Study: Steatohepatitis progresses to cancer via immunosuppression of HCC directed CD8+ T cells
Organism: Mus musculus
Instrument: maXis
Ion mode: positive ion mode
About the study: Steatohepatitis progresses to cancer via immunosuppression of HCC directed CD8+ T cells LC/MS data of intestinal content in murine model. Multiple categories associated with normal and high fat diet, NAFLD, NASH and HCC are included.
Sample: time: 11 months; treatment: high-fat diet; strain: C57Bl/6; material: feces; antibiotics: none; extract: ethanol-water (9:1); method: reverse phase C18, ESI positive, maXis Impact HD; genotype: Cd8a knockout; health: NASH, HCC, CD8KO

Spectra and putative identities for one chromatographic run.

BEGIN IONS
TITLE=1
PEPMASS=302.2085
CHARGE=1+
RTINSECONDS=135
86.0954 27
118.0860 8 C5H12NO2+
120.0806 7 C8H10N+
132.1008 9
143.1177 18 C7H15N2O+
144.0824 5 C10H10N+
156.1028 5 C8H14NO2+
157.1339 67 C8H17N2O+
158.1367 6
159.0925 12 C10H11N2+
171.1128 54 C8H15N2O2+
184.0967 8 C9H14NO3+
185.1296 100 C9H17N2O2+
186.1319 16
203.1411 10 C9H19N2O3+ (loss of C5H9NO)
231.1724 14 C11H23N2O3+ (loss of C3H5NO)
287.1395 16
302.2076 39 precursor
END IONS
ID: Ion C14H28N3O4+, likely [M+H]+ of C14H27N3O4; structure open. Confidence 0.97.
Possible structures for C14H27N3O4 [M+H]+ (probability): 0.18 Ala-Leu-Val, CC(C)CC(NC(=O)C(C)N)C(=O)NC(C(=O)O)C(C)C; 0.09 Ala-Ile-Val, CCC(C)C(NC(=O)C(C)N)C(=O)NC(C(=O)O)C(C)C; 0.03 Ala-Val-Leu, CC(C)CC(NC(=O)C(NC(=O)C(C)N)C(C)C)C(=O)O; 0.70 none of these

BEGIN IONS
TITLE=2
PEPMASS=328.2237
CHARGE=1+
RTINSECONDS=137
86.0947 31
100.0750 6 C5H10NO+
116.0699 33 C5H10NO2+
120.0799 5 C8H10N+
136.0754 16 C8H10NO+
167.1554 6 C10H19N2+
183.1486 6 C10H19N2O+
185.1665 11 C10H21N2O+
196.1348 5 C11H18NO2+
197.1311 5
198.1141 6 C10H16NO3+
211.1461 12 C11H19N2O2+
213.1602 67 C11H21N2O2+
214.1634 5
215.1399 54 C10H19N2O3+
216.1441 9
229.1561 22 C11H21N2O3+ (loss of C5H9NO)
328.2234 100 precursor
END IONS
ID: Ion C16H30N3O4+, likely [M+H]+ of C16H29N3O4; structure open. Likely class: Carboxylic acids and derivatives. Confidence 0.98.
Possible structures for C16H29N3O4 [M+H]+ (probability): 0.06 Leu-Val-Pro, CC(C)CC(N)C(=O)NC(C(=O)N1CCCC1C(=O)O)C(C)C; 0.04 Ile-Val-Pro, CCC(C)C(N)C(=O)NC(C(=O)N1CCCC1C(=O)O)C(C)C; 0.03 Val-Leu-Pro, CC(C)CC(NC(=O)C(N)C(C)C)C(=O)N1CCCC1C(=O)O; 0.87 none of these

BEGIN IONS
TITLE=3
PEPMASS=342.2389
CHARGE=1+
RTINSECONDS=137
84.0798 11 C5H10N+
86.0958 58 C5H12N+
116.0705 97 C5H10NO2+
136.0747 11
143.1167 10
199.1807 51 C11H23N2O+
201.1236 13 C9H17N2O3+
212.1054 12 C11H16O4+•
227.1763 100 C12H23N2O2+
229.1555 50 C11H21N2O3+
239.1411 23 C12H19N2O3+
294.0479 8
306.0465 13
309.1467 66
326.1719 67
327.1786 9
340.2133 9
342.2402 13 precursor
END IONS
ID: Ion C17H32N3O4+, likely [M+H]+ of C17H31N3O4; structure open. Confidence 0.93.

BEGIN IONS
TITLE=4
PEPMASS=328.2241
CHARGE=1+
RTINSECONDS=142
86.0953 19
100.0749 4 C5H10NO+
116.0701 31 C5H10NO2+
167.1543 6 C10H19N2+
185.1652 6 C10H21N2O+
196.1347 9 C11H18NO2+
213.1606 81 C11H21N2O2+
214.1630 8
229.1554 30 C11H21N2O3+ (loss of C5H9NO)
230.1595 4
311.1588 4
311.1965 5 C16H27N2O4+ (loss of NH3)
328.2236 100 precursor
END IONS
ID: Ion C16H30N3O4+, likely [M+H]+ of C16H29N3O4; structure open. Likely class: Carboxylic acids and derivatives. Confidence 0.96.
Possible structures for C16H29N3O4 [M+H]+ (probability): 0.15 Val-Leu-Pro, CC(C)CC(NC(=O)C(N)C(C)C)C(=O)N1CCCC1C(=O)O; 0.10 Val-Ile-Pro, CCC(C)C(NC(=O)C(N)C(C)C)C(=O)N1CCCC1C(=O)O; 0.05 Ile-Val-Pro, CCC(C)C(N)C(=O)NC(C(=O)N1CCCC1C(=O)O)C(C)C; 0.05 Leu-Val-Pro, CC(C)CC(N)C(=O)NC(C(=O)N1CCCC1C(=O)O)C(C)C; 0.65 none of these

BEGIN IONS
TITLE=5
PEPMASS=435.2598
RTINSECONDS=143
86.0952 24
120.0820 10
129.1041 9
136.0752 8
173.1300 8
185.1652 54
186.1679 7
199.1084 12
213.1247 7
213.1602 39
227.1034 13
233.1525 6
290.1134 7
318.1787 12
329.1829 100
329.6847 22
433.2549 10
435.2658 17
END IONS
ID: Unknown.

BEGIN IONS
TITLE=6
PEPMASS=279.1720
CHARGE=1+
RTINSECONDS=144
86.0960 10 C5H12N+
103.0548 4 C8H7+
120.0805 100 C8H10N+
121.0838 10
129.1016 5 C6H13N2O+
132.1032 9 C6H14NO2+
143.1185 4
233.1651 5 C14H21N2O+ (loss of CH2O2)
279.1719 62 precursor
END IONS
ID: C15H22N2O3, [M+H]+: H-Phe-Leu-OH or an isomer (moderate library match). CC(C)CC(NC(=O)C(N)Cc1ccccc1)C(=O)O Could also be Phenylalanylisoleucine (CCC(C)C(NC(=O)C(N)Cc1ccccc1)C(=O)O).

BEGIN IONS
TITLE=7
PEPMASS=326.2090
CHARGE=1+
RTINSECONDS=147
86.0958 18 C5H12N+
100.0767 5 C5H10NO+
116.0707 13 C5H10NO2+
120.0830 9
132.1051 5
182.1184 5 C10H16NO2+
195.1150 15
196.1211 5
208.0609 28
209.0625 4
213.1608 17 C11H21N2O2+
229.1562 100 C11H21N2O3+ (loss of C5H7NO)
230.1609 15
231.1716 4 C11H23N2O3+ (loss of C5H5NO)
311.1605 9
311.1993 17
324.1648 5
326.2081 94 precursor
END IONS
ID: Ion C16H28N3O4+, likely [M+H]+ of C16H27N3O4; structure open. Confidence 0.96.
Possible structures for C16H27N3O4 [M+H]+ (probability): 0.16 Pro-Pro-Ile, CCC(C)C(NC(=O)C1CCCN1C(=O)C1CCCN1)C(=O)O; 0.03 Pro-Pro-Leu, CC(C)CC(NC(=O)C1CCCN1C(=O)C1CCCN1)C(=O)O; 0.81 none of these

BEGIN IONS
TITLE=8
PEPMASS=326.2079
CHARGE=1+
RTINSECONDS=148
86.0945 18
116.0706 17 C5H10NO2+
120.0806 10 C8H10N+
129.1034 7 C6H13N2O+
167.1172 6 C9H15N2O+
181.0997 6
183.1473 7
195.1146 7 C10H15N2O2+
197.1320 8 C15H17+
208.0638 22
211.1414 6
213.1609 16 C11H21N2O2+
229.1551 100 C11H21N2O3+ (loss of C5H7NO)
230.1606 12
311.1596 5
311.1992 15
324.1915 6
326.2090 96 precursor
END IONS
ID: Ion C16H28N3O4+, likely [M+H]+ of C16H27N3O4; structure open. Likely class: Polypeptides. Confidence 0.96.
Possible structures for C16H27N3O4 [M+H]+ (probability): 0.16 Pro-Pro-Ile, CCC(C)C(NC(=O)C1CCCN1C(=O)C1CCCN1)C(=O)O; 0.03 Pro-Pro-Leu, CC(C)CC(NC(=O)C1CCCN1C(=O)C1CCCN1)C(=O)O; 0.81 none of these
